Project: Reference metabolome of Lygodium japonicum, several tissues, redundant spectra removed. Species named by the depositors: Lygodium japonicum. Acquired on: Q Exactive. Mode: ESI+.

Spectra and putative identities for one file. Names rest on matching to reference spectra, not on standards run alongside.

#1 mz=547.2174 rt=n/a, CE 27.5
55.0551 66 [C4H7+] / 67.0551 273 [C5H7+] / 83.0498 152 [C5H7O+] / 95.0497 431 [C6H7O+] / 97.0654 167 [C6H9O+] / 173.0601 68 [C11H9O2+] / 199.0754 66 [C13H11O2+] / 201.0911 117 [C13H13O2+] / 213.0906 69 / 215.0701 292 [C13H11O3+] / 225.0910 96 [C15H13O2+] / 227.0704 67 [C14H11O3+] / 229.0865 76 [C14H13O3+] / 238.0988 78 / 241.0856 124 [C15H13O3+] / 267.1378 251 [C18H19O2+] / 287.0551 74 [C15H11O6+] / 311.1277 608 [C19H19O4+] / 337.1435 354 [C21H21O4+] / 355.1538 999 [C21H23O5+] / 373.1646 66 [C21H25O6+] / 547.2222 83 [precursor]
-> Ion formula C28H35O11+; adduct and structure open.

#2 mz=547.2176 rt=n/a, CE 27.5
67.0550 263 [C5H7+] / 69.0707 194 [C5H9+] / 79.0550 219 [C6H7+] / 83.0498 94 [C5H7O+] / 95.0497 335 [C6H7O+] / 97.0653 999 [C6H9O+] / 161.0598 189 [C10H9O2+] / 163.0391 115 [C9H7O3+] / 189.0912 251 [C12H13O2+] / 199.0756 88 [C13H11O2+] / 213.0909 121 [C14H13O2+] / 214.0635 118 [C13H10O3+•] / 215.0704 130 [C13H11O3+] / 241.0860 86 [C15H13O3+] / 259.0962 167 [C15H15O4+] / 311.1280 448 [C19H19O4+] / 313.1436 116 [C19H21O4+] / 327.1587 121 / 337.1440 144 [C21H21O4+] / 355.1540 903 [C21H23O5+] / 373.1649 156 [C21H25O6+] / 547.2133 287 [precursor]
-> Ion formula C28H35O11+; adduct and structure open.

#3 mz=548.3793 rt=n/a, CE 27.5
57.0344 68 [C3H5O+] / 58.0660 281 [C3H8N+] / 59.0738 96 / 60.0816 94 [C3H10N+] / 87.0447 56 [C4H7O2+] / 144.1020 77 [C7H14NO2+] / 162.1125 47 [C7H16NO3+] / 236.1492 999 [C10H22NO5+] / 390.2486 120 [C19H36NO7+] / 430.2800 155 [C22H40NO7+] / 494.3474 132 [C28H48NO6+ (3 H2O lost)] / 512.3583 358 [C28H50NO7+ (2 H2O lost)] / 530.3685 190 [C28H52NO8+ (H2O lost)] / 548.3804 53 [precursor]
-> Likely formula C28H53NO9 ([M+H]+, ion C28H54NO9+).

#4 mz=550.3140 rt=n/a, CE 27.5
60.0817 62 [C3H10N+] / 86.0971 324 [C5H12N+] / 104.1075 55 [C5H14NO+] / 125.0001 218 [C2H6O4P+] / 184.0735 999 [C5H15NO4P+] / 550.3130 43 [precursor]
-> Ion formula C26H49NO9P+; adduct and structure open. Class: Glycerophospholipids.

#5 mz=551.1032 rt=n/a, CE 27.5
69.0343 72 [C4H5O+] / 81.0342 82 [C5H5O+] / 85.0290 110 [C4H5O2+] / 87.0083 56 [C3H3O3+] / 97.0289 42 [C5H5O2+] / 109.0288 70 [C6H5O2+] / 127.0392 90 [C6H7O3+] / 159.0290 44 [C6H7O5+] / 229.0494 43 [C13H9O4+] / 303.0498 999 [C15H11O7+] / 304.0529 49
-> Quercetin 3-O-malonylglucoside, C24H22O15, [M+H]+, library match (level 2). SMILES O=C(O)CC(=O)OCC1OC(Oc2c(-c3ccc(O)c(O)c3)oc3cc(O)cc(O)c3c2=O)C(O)C(O)C1O A positional isomer or stereoisomer could give the same spectrum. Belongs to Flavonoids.

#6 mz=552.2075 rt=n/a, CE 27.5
68.9871 116 / 69.0343 115 [C4H5O+] / 81.0341 62 [C5H5O+] / 85.0291 86 [C4H5O2+] / 97.0292 79 [C5H5O2+] / 97.0654 219 [C6H9O+] / 137.0598 171 [C8H9O2+] / 163.0393 113 [C9H7O3+] / 201.0545 174 [C12H9O3+] / 205.0644 89 [C15H9O+] / 215.0706 115 [C13H11O3+] / 233.0605 109 [C16H9O2+] / 237.0915 114 [C16H13O2+] / 250.0621 99 / 259.0964 276 [C15H15O4+] / 265.0861 272 [C17H13O3+] / 292.0726 97 / 293.0811 224 [C18H13O4+] / 297.1114 114 / 307.0964 270 / 325.1071 999 [C19H17O5+] / 343.1177 400 [C19H19O6+]
-> Likely formula C26H30O12 ([M+NH4]+, ion C26H34NO12+).
Possible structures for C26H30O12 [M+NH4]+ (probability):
- COc1cc(C2Oc3c(OC)cc(C=CC(=O)OC4OC(CO)C(O)C(O)C4O)cc3C2CO)ccc1O (in silico) (0.06)
- Aegineoside, COc1cc(C2Oc3c(OC)cc(C=CC(=O)O)cc3C2CO)ccc1OC1OC(CO)C(O)C(O)C1O (0.04)
- other (0.90)

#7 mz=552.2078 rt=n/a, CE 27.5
69.0343 56 [C4H5O+] / 80.0502 85 / 85.0290 125 [C4H5O2+] / 97.0653 60 [C6H9O+] / 137.0597 184 [C8H9O2+] / 175.0762 49 [C11H11O2+] / 201.0548 141 [C12H9O3+] / 205.0647 92 [C15H9O+] / 210.0765 157 [C10H12NO4+] / 215.0699 70 [C13H11O3+] / 222.0678 56 / 233.0592 112 / 237.0907 142 [C16H13O2+] / 250.0629 118 [C16H10O3+•] / 259.0973 124 [C15H15O4+] / 265.0860 278 [C17H13O3+] / 292.0735 122 [C18H12O4+•] / 293.0802 251 / 297.1116 80 / 307.0968 221 / 325.1068 999 [C19H17O5+] / 343.1170 362
-> Likely formula C26H30O12 ([M+NH4]+, ion C26H34NO12+).
Possible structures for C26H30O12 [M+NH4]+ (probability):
- COc1cc(C2Oc3c(OC)cc(C=CC(=O)OC4OC(CO)C(O)C(O)C4O)cc3C2CO)ccc1O (in silico) (0.06)
- Aegineoside, COc1cc(C2Oc3c(OC)cc(C=CC(=O)O)cc3C2CO)ccc1OC1OC(CO)C(O)C(O)C1O (0.04)
- other (0.90)

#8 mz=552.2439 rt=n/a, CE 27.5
67.0552 58 [C5H7+] / 69.0295 79 / 69.0342 61 [C4H5O+] / 69.0707 103 [C5H9+] / 79.0549 101 [C6H7+] / 83.0498 93 [C5H7O+] / 95.0498 79 [C6H7O+] / 97.0290 74 [C5H5O2+] / 97.0653 999 [C6H9O+] / 161.0596 43 [C10H9O2+] / 163.0391 179 [C9H7O3+] / 199.0754 42 [C13H11O2+] / 213.0904 68 / 215.0705 55 [C13H11O3+] / 241.0858 179 [C15H13O3+] / 259.0965 296 [C15H15O4+] / 311.1283 114 [C19H19O4+] / 313.1430 56 / 327.1584 103 / 337.1437 141 / 355.1538 580 [C21H23O5+] / 373.1628 88
-> Likely formula C27H34O11 ([M+NH4]+, ion C27H38NO11+).

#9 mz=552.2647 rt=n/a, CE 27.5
67.0550 55 [C5H7+] / 69.0342 105 [C4H5O+] / 69.0706 68 [C5H9+] / 79.0549 138 [C6H7+] / 81.0705 999 [C6H9+] / 83.0498 53 [C5H7O+] / 85.0290 422 [C4H5O2+] / 87.0082 87 [C3H3O3+] / 95.0860 166 [C7H11+] / 97.0289 185 [C5H5O2+] / 97.0653 305 [C6H9O+] / 115.0392 168 [C5H7O3+] / 137.1325 218 [C10H17+] / 163.0391 113 [C9H7O3+] / 171.0289 51 [C7H7O5+] / 173.0233 72 / 201.0394 147 [C8H9O6+] / 215.0701 108 [C13H11O3+] / 219.0499 460 [C8H11O7+] / 241.0861 42 [C15H13O3+] / 259.0965 313 [C15H15O4+] / 355.1533 74
-> Likely formula C24H38O13 ([M+NH4]+, ion C24H42NO13+).

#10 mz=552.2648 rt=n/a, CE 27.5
55.0187 43 [C3H3O+] / 69.0343 84 [C4H5O+] / 69.0707 40 [C5H9+] / 79.0549 101 [C6H7+] / 81.0706 999 [C6H9+] / 85.0291 89 [C4H5O2+] / 87.0083 96 [C3H3O3+] / 95.0861 166 [C7H11+] / 97.0289 205 [C5H5O2+] / 97.0653 82 [C6H9O+] / 105.0186 50 [C3H5O4+] / 115.0393 235 [C5H7O3+] / 137.1326 212 [C10H17+] / 201.0394 132 [C8H9O6+] / 219.0499 220 [C8H11O7+] / 259.0979 43 [C15H15O4+]
-> Likely formula C24H38O13 ([M+NH4]+, ion C24H42NO13+). Class: Fatty Acyls.

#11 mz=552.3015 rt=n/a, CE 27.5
69.0706 67 [C5H9+] / 95.0861 50 [C7H11+] / 105.0702 82 [C8H9+] / 109.1016 50 [C8H13+] / 119.0858 319 [C9H11+] / 133.1013 278 [C10H13+] / 147.0442 47 [C9H7O2+] / 147.1169 40 [C11H15+] / 175.1482 999 [C13H19+] / 176.1517 41 / 193.1588 127 [C13H21O+]
-> Likely formula C25H42O12 ([M+NH4]+, ion C25H46NO12+). Class: Prenol lipids.
Possible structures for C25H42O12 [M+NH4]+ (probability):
- CC1=C(C=CC(C)OC2OC(CO)C(O)C(O)C2O)C(C)(C)CC(OC2OC(CO)C(O)C(O)C2O)C1 (0.23)
- 3-hydroxy-beta-ionol 3-[glucosyl-(1->6)-glucoside], CC1=C(C=CC(C)O)C(C)(C)CC(OC2OC(COC3OC(CO)C(O)C(O)C3O)C(O)C(O)C2O)C1 (0.06)
- other (0.71)

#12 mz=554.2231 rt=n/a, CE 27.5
55.0551 57 [C4H7+] / 69.0343 150 [C4H5O+] / 81.0343 62 [C5H5O+] / 85.0288 77 [C4H5O2+] / 97.0289 70 [C5H5O2+] / 97.0652 178 [C6H9O+] / 98.0606 75 / 129.0700 171 [C10H9+] / 131.0857 63 [C10H11+] / 157.0648 80 [C11H9O+] / 161.0599 63 [C10H9O2+] / 163.0393 127 [C9H7O3+] / 173.0601 68 [C11H9O2+] / 174.0674 288 [C11H10O2+•] / 175.0752 123 [C11H11O2+] / 187.0755 294 [C12H11O2+] / 189.0909 296 [C12H13O2+] / 200.0471 74 / 215.0701 355 [C13H11O3+] / 233.0808 999 [C13H13O4+] / 251.0914 129 [C13H15O5+] / 259.0966 519 [C15H15O4+]
-> Likely formula C26H32O12 ([M+NH4]+, ion C26H36NO12+).

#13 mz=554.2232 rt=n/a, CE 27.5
85.0291 52 [C4H5O2+] / 103.0548 84 [C8H7+] / 122.0365 55 / 129.0700 45 [C10H9+] / 131.0492 136 [C9H7O+] / 137.0597 999 [C8H9O2+] / 151.0391 144 [C8H7O3+] / 155.0488 82 [C11H7O+] / 163.0754 191 [C10H11O2+] / 183.0442 77 [C12H7O2+] / 187.0752 77 [C12H11O2+] / 189.0540 41 / 200.0468 83 / 207.0652 246 [C11H11O4+] / 215.0702 390 [C13H11O3+] / 233.0806 395 [C13H13O4+] / 261.0910 40 [C18H13O2+] / 289.0859 81 [C19H13O3+] / 306.0879 44 / 321.1121 279 / 339.1224 583 / 357.1331 49 [C20H21O6+]
-> Likely formula C26H32O12 ([M+NH4]+, ion C26H36NO12+).

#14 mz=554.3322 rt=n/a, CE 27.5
55.0552 496 [C4H7+] / 67.0551 639 [C5H7+] / 79.0550 666 [C6H7+] / 81.0707 530 [C6H9+] / 91.0549 999 [C7H7+] / 93.0703 650 [C7H9+] / 95.0862 797 [C7H11+] / 97.0654 489 [C6H9O+] / 105.0703 483 [C8H9+] / 107.0863 605 [C8H11+] / 129.0701 600 [C10H9+] / 131.0856 578 [C10H11+] / 133.1014 508 [C10H13+] / 145.1008 393 [C11H13+] / 157.0400 357 / 201.1265 388 / 236.1494 623 [C10H22NO5+] / 283.1542 676 [C15H23O5+] / 357.2259 360 / 442.3987 381 / 452.2968 418 / 522.7017 444
-> Ion formula C29H48NO9+; adduct and structure open.

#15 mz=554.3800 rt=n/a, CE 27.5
69.0707 166 [C5H9+] / 72.0816 185 [C4H10N+] / 86.0971 999 [C5H12N+] / 97.0654 43 [C6H9O+] / 140.1434 259 [C9H18N+] / 186.1491 65 [C10H20NO2+] / 200.1646 290 [C11H22NO2+] / 228.1596 106 [C12H22NO3+] / 313.2482 79 / 342.2281 45 [C18H32NO5+] / 413.3010 156 [C22H41N2O5+] / 441.2953 54 / 526.3851 210 [C28H52N3O6+ (CO lost)]
-> Likely formula C29H51N3O7 ([M+H]+, ion C29H52N3O7+).

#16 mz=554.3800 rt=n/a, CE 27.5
55.0551 40 [C4H7+] / 69.0707 195 [C5H9+] / 72.0816 450 [C4H10N+] / 86.0971 999 [C5H12N+] / 97.0653 53 [C6H9O+] / 154.1591 249 [C10H20N+] / 168.1386 42 [C10H18NO+] / 186.1489 263 [C10H20NO2+] / 200.1646 127 [C11H22NO2+] / 214.1437 102 [C11H20NO3+] / 228.1597 42 [C12H22NO3+] / 299.2329 101 [C16H31N2O3+] / 328.2108 49 / 413.3009 208 [C22H41N2O5+] / 441.2954 54 / 526.3849 384 [C28H52N3O6+ (CO lost)]
-> Likely formula C29H51N3O7 ([M+H]+, ion C29H52N3O7+).

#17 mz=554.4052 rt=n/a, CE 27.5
55.0551 477 [C4H7+] / 57.0344 187 [C3H5O+] / 57.0709 117 [C4H9+] / 67.0551 130 [C5H7+] / 69.0707 343 [C5H9+] / 79.0550 220 [C6H7+] / 81.0341 122 [C5H5O+] / 81.0706 196 [C6H9+] / 83.0133 126 [C4H3O2+] / 83.0499 116 [C5H7O+] / 83.0862 405 [C6H11+] / 91.0548 136 [C7H7+] / 93.0706 244 [C7H9+] / 97.1018 190 [C7H13+] / 105.0704 113 [C8H9+] / 107.0860 160 [C8H11+] / 135.1171 137 [C10H15+] / 145.1016 134 [C11H13+] / 163.1120 254 [C11H15O+] / 283.1541 999 [C15H23O5+] / 311.2580 854 [C19H35O3+] / 519.3680 579 [C31H51O6+ (H2O + NH3 lost)]
-> Likely formula C31H52O7 ([M+NH4]+, ion C31H56NO7+). Class: Glycerolipids.

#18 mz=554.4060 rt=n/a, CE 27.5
55.0551 371 [C4H7+] / 57.0343 158 [C3H5O+] / 57.0708 185 [C4H9+] / 67.0551 356 [C5H7+] / 69.0707 335 [C5H9+] / 69.0793 159 / 79.0549 278 [C6H7+] / 81.0706 357 [C6H9+] / 83.0862 322 [C6H11+] / 91.0548 188 [C7H7+] / 93.0705 335 [C7H9+] / 95.0860 287 [C7H11+] / 107.0859 169 [C8H11+] / 121.1013 187 [C9H13+] / 135.1170 245 [C10H15+] / 145.1010 166 [C11H13+] / 163.1119 242 [C11H15O+] / 209.1176 144 [C12H17O3+] / 283.1540 999 [C15H23O5+] / 311.2579 918 [C19H35O3+] / 519.3683 513 [C31H51O6+ (H2O + NH3 lost)] / 554.4127 176 [precursor]
-> Likely formula C31H52O7 ([M+NH4]+, ion C31H56NO7+). Class: Glycerolipids.

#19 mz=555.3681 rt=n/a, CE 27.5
55.0187 330 [C3H3O+] / 55.0551 279 [C4H7+] / 67.0550 660 [C5H7+] / 69.0707 342 [C5H9+] / 79.0549 788 [C6H7+] / 81.0706 725 [C6H9+] / 91.0548 899 [C7H7+] / 93.0704 580 [C7H9+] / 95.0497 236 [C6H7O+] / 95.0861 459 [C7H11+] / 97.0653 597 [C6H9O+] / 105.0703 844 [C8H9+] / 107.0495 258 [C7H7O+] / 107.0859 240 [C8H11+] / 119.0857 471 [C9H11+] / 131.0856 237 [C10H11+] / 133.1013 388 [C10H13+] / 145.1011 217 [C11H13+] / 147.1168 320 [C11H15+] / 179.1431 212 [C12H19O+] / 275.2005 999 [C18H27O2+] / 555.3694 397 [precursor]
-> Ion formula C34H51O6+; adduct and structure open.

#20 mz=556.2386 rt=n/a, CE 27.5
85.0291 48 [C4H5O2+] / 103.0547 101 / 119.0492 57 / 122.0363 70 / 129.0700 174 [C10H9+] / 131.0492 226 [C9H7O+] / 137.0597 999 [C8H9O2+] / 147.0439 60 / 157.0648 197 [C11H9O+] / 161.0595 70 [C10H9O2+] / 163.0754 124 [C10H11O2+] / 174.0674 52 / 175.0754 332 [C11H11O2+] / 187.0754 344 [C12H11O2+] / 189.0908 327 [C12H13O2+] / 217.0859 110 [C13H13O3+] / 263.1062 60 / 279.1017 74 [C18H15O3+] / 291.1020 85 [C19H15O3+] / 311.1279 222 / 323.1276 138 / 341.1379 215
-> Level 3: C26H34O12 | [M+NH4]+ | COc1cc(C(O)C2COC(c3ccc(OC4OC(CO)C(O)C(O)C4O)c(OC)c3)C2CO)ccc1O or isomer

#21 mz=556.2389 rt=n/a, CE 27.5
55.0551 52 [C4H7+] / 69.0706 68 [C5H9+] / 79.0549 65 [C6H7+] / 83.0498 250 [C5H7O+] / 97.0653 598 [C6H9O+] / 135.0445 55 [C8H7O2+] / 161.0234 91 [C9H5O3+] / 163.0391 303 [C9H7O3+] / 173.0236 189 / 215.0704 248 [C13H11O3+] / 259.0966 999 [C15H15O4+] / 260.0998 53 / 359.1489 116 [C20H23O6+]
-> Likely formula C26H34O12 ([M+NH4]+, ion C26H38NO12+).

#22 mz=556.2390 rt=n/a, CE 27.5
55.0551 49 [C4H7+] / 69.0344 43 [C4H5O+] / 71.0136 58 [C3H3O2+] / 83.0498 236 [C5H7O+] / 85.0289 41 [C4H5O2+] / 95.0498 60 [C6H7O+] / 97.0653 167 [C6H9O+] / 160.0520 70 / 161.0599 217 [C10H9O2+] / 163.0392 141 [C9H7O3+] / 169.0652 65 [C12H9O+] / 187.0756 67 [C12H11O2+] / 189.0910 334 [C12H13O2+] / 195.0808 46 [C14H11O+] / 200.0474 50 / 213.0913 58 [C14H13O2+] / 215.0701 324 [C13H11O3+] / 217.0865 86 [C13H13O3+] / 233.0809 51 [C13H13O4+] / 259.0966 999 [C15H15O4+] / 260.1002 53 / 359.1498 81 [C20H23O6+]
-> Likely formula C26H34O12 ([M+NH4]+, ion C26H38NO12+).

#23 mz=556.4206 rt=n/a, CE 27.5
55.0551 166 [C4H7+] / 57.0345 132 [C3H5O+] / 57.0708 297 [C4H9+] / 67.0551 225 [C5H7+] / 69.0707 86 [C5H9+] / 71.0864 222 [C5H11+] / 79.0550 161 [C6H7+] / 81.0706 282 [C6H9+] / 83.0862 98 [C6H11+] / 85.1019 121 [C6H13+] / 89.0603 121 / 91.0549 134 [C7H7+] / 93.0705 224 [C7H9+] / 95.0861 233 [C7H11+] / 105.0703 128 [C8H9+] / 107.0858 108 [C8H11+] / 109.1015 95 [C8H13+] / 145.1008 101 [C11H13+] / 163.1120 146 [C11H15O+] / 283.1541 628 [C15H23O5+] / 313.2738 999 [C19H37O3+] / 521.3839 667 [C31H53O6+ (H2O + NH3 lost)]
-> Likely formula C31H54O7 ([M+NH4]+, ion C31H58NO7+). Class: Glycerolipids.

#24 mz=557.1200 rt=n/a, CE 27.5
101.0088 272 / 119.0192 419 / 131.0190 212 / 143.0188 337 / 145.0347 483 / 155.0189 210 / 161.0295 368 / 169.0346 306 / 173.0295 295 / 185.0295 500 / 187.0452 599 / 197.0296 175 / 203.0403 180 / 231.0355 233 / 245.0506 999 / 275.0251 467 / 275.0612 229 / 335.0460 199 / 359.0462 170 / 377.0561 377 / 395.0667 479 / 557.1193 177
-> Not annotated.

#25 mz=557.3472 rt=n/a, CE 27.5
55.0187 269 [C3H3O+] / 55.0551 582 [C4H7+] / 67.0550 719 [C5H7+] / 69.0707 434 [C5H9+] / 79.0549 821 [C6H7+] / 81.0705 826 [C6H9+] / 91.0548 979 [C7H7+] / 93.0704 755 [C7H9+] / 95.0861 451 [C7H11+] / 97.0652 271 [C6H9O+] / 105.0703 999 [C8H9+] / 107.0495 263 [C7H7O+] / 107.0860 443 [C8H11+] / 117.0701 379 [C9H9+] / 119.0858 545 [C9H11+] / 131.0856 475 [C10H11+] / 133.1013 589 [C10H13+] / 145.1012 489 [C11H13+] / 275.2005 889 [C18H27O2+] / 465.2992 315 / 539.3361 461 / 557.3467 960 [precursor]
-> Ion formula C33H49O7+; adduct and structure open.
